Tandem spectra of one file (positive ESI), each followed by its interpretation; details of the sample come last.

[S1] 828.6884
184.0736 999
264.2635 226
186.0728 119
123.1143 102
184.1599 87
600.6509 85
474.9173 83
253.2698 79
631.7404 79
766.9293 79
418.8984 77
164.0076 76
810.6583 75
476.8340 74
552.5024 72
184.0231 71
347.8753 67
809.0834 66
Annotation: [M+H]+ of PC O-40:2, C48H94NO7P (rule-based lipid annotation). Retention time: 7.1 min.

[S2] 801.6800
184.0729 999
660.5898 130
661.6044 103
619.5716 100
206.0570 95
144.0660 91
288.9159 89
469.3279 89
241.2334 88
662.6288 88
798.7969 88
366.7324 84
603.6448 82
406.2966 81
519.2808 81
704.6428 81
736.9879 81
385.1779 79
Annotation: SM 41:1;O2, C46H93N2O6P, [M+H]+; sphingomyelin by its class-specific fragments. Only the total of carbons and double bonds is known. Retention time: 7.4 min.
Peak assignments: 144.0660 C6H10NO3+ | 206.0570 C7H13NO4P+ | 603.6448 C42H83O+

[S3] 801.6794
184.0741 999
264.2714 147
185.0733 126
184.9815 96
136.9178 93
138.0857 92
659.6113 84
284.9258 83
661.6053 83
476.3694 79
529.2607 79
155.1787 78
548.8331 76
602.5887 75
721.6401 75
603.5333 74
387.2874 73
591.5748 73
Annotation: sphingomyelin; SM 41:1;O2; C46H93N2O6P; [M+H]+. Only the total of carbons and double bonds is known. Retention time: 8.1 min.
Peak assignments: 155.1787 C11H23+

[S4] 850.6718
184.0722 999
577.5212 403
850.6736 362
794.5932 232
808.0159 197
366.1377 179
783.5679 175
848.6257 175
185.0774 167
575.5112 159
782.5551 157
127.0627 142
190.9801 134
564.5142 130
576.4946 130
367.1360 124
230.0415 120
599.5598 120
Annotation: ether phosphatidylcholine; PC O-42:5; C50H92NO7P; [M+H]+. Retention time: 8.9 min.
Peak assignments: 230.0415 C5H13NO7P+ | 575.5112 C34H72O4P+ | 576.4946 C36H66NO4+ | 850.6736 precursor

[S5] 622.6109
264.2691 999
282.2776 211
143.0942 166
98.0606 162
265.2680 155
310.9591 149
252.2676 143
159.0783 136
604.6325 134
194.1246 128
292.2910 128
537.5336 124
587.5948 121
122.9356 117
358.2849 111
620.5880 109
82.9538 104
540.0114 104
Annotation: Fragments are those of a ceramide. Mass fits Cer 18:1;O2/22:0, C40H79NO3, as [M+H]+. Double-bond positions are not determined. Retention time: 8.9 min.
Peak assignments: 98.0606 C5H8NO+ | 252.2676 C17H34N+ | 264.2691 C18H34N+ | 282.2776 C18H36NO+ | 537.5336 C39H69+

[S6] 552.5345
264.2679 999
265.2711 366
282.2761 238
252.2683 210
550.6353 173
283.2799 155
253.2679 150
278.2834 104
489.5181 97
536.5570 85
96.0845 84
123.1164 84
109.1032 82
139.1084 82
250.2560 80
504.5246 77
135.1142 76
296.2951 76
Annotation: ceramide; Cer 18:1;O2/17:0; C35H69NO3; [M+H]+. Retention time: 9.3 min.
Peak assignments: 123.1164 C9H15+ | 252.2683 C17H34N+ | 264.2679 C18H34N+ | 278.2834 C19H36N+ | 282.2761 C18H36NO+ | 296.2951 C19H38NO+

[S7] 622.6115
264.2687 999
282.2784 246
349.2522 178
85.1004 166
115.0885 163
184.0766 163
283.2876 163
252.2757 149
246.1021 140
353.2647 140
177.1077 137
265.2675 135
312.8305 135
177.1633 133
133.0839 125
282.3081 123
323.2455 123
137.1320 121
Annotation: ceramide; Cer 18:1;O2/22:0; C40H79NO3; [M+H]+. Retention time: 9.3 min.
Peak assignments: 85.1004 C6H13+ | 137.1320 C10H17+ | 177.1633 C13H21+ | 264.2687 C18H34N+ | 282.2784 C18H36NO+

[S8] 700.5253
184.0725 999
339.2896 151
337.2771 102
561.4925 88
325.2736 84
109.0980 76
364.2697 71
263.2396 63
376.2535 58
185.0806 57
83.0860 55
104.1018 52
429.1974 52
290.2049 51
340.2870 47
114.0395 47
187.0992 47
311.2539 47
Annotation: Best ion formula, uncertain: C39H75NO7P+. Class: Glycerophospholipids. Retention time: 9.3 min.
Peak assignments: 83.0860 C6H11+ | 185.0806 C9H13O4+ | 325.2736 C20H37O3+ | 339.2896 C21H39O3+

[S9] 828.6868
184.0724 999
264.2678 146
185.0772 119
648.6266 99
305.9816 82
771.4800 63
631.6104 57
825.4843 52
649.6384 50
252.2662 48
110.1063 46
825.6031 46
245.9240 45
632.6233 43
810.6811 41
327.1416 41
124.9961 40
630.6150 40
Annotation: Level 3: PC O-40:2 | C48H94NO7P | [M+H]+. Retention time: 10.1 min.
Peak assignments: 252.2662 C17H34N+ | 264.2678 C18H34N+ | 630.6150 C42H80NO2+ | 648.6266 C42H82NO3+

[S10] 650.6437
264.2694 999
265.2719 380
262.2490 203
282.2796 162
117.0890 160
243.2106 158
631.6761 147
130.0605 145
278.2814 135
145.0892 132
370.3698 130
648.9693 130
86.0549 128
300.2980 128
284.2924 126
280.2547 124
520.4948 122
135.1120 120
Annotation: [M+H]+ of Cer 18:1;O2/24:0, C42H83NO3 (rule-based lipid annotation). Retention time: 10.2 min.
Peak assignments: 243.2106 C18H27+ | 264.2694 C18H34N+ | 278.2814 C19H36N+ | 282.2796 C18H36NO+ | 284.2924 C18H38NO+ | 370.3698 C23H48NO2+

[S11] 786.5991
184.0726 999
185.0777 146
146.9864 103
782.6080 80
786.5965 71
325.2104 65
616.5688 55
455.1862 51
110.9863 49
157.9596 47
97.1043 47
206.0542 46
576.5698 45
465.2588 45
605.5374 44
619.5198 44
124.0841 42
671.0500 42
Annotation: Ion formula C44H85NO8P+; adduct and structure open. Class: Glycerophospholipids. Retention time: 10.9 min.
Peak assignments: 325.2104 C15H34O5P+ | 465.2588 C22H42O8P+ | 576.5698 C38H74NO2+ | 619.5198 C39H72O3P+ | 786.5965 precursor

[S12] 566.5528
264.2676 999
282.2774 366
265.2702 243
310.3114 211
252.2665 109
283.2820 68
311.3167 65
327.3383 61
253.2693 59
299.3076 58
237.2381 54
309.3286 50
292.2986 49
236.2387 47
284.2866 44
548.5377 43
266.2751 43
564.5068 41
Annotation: Fragments are those of a ceramide. Mass fits Cer 18:1;O2/18:0, C36H71NO3, as [M+H]+. Retention time: 11.0 min.
Peak assignments: 252.2665 C17H34N+ | 264.2676 C18H34N+ | 282.2774 C18H36NO+ | 292.2986 C20H38N+ | 310.3114 C20H40NO+ | 548.5377 C36H70NO2+

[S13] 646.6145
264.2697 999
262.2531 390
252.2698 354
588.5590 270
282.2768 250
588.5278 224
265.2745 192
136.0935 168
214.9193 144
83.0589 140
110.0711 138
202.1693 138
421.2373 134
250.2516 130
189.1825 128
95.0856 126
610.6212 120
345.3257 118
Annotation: Cer 42:3;O2, C42H79NO3, [M+H]+; ceramide by its class-specific fragments. Retention time: 11.1 min.
Peak assignments: 95.0856 C7H11+ | 250.2516 C17H32N+ | 252.2698 C17H34N+ | 262.2531 C18H32N+ | 264.2697 C18H34N+ | 282.2768 C18H36NO+ | 588.5278 C38H70NO3+

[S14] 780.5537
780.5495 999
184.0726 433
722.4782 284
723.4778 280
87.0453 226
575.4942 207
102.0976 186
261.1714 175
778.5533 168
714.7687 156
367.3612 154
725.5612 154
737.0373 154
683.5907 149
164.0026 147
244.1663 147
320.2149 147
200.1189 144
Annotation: Fragments are those of a phosphatidylcholine. Mass fits PC 36:5, C44H78NO8P, as [M+H]+. Retention time: 11.5 min.
Peak assignments: 722.4782 C40H69NO8P+ | 780.5495 precursor

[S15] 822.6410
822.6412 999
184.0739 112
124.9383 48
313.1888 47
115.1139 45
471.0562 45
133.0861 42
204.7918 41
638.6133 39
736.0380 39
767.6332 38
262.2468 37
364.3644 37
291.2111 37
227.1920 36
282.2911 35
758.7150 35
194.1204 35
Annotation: ether phosphatidylcholine; PC O-40:5; C48H88NO7P; [M+H]+. Retention time: 12.1 min.
Peak assignments: 291.2111 C22H27+ | 313.1888 C17H30O3P+ | 767.6332 C46H88O6P+ | 822.6412 precursor

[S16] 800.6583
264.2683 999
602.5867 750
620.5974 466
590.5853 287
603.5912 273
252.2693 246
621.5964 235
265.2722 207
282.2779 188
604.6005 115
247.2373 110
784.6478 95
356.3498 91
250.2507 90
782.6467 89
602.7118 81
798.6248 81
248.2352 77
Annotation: Ion C46H90NO9+, likely [M+H]+ of C46H89NO9; structure open. Retention time: 12.2 min.
Peak assignments: 248.2352 C17H30N+ | 250.2507 C17H32N+ | 252.2693 C17H34N+ | 264.2683 C18H34N+ | 282.2779 C18H36NO+ | 356.3498 C22H46NO2+ | 590.5853 C39H76NO2+ | 602.5867 C40H76NO2+ | 604.6005 C40H78NO2+ | 620.5974 C40H78NO3+ | 621.5964 C44H77O+ | 782.6467 C46H88NO8+

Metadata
Instrument: maXis
Run type: blank
Project: 3D WinCF Tubes
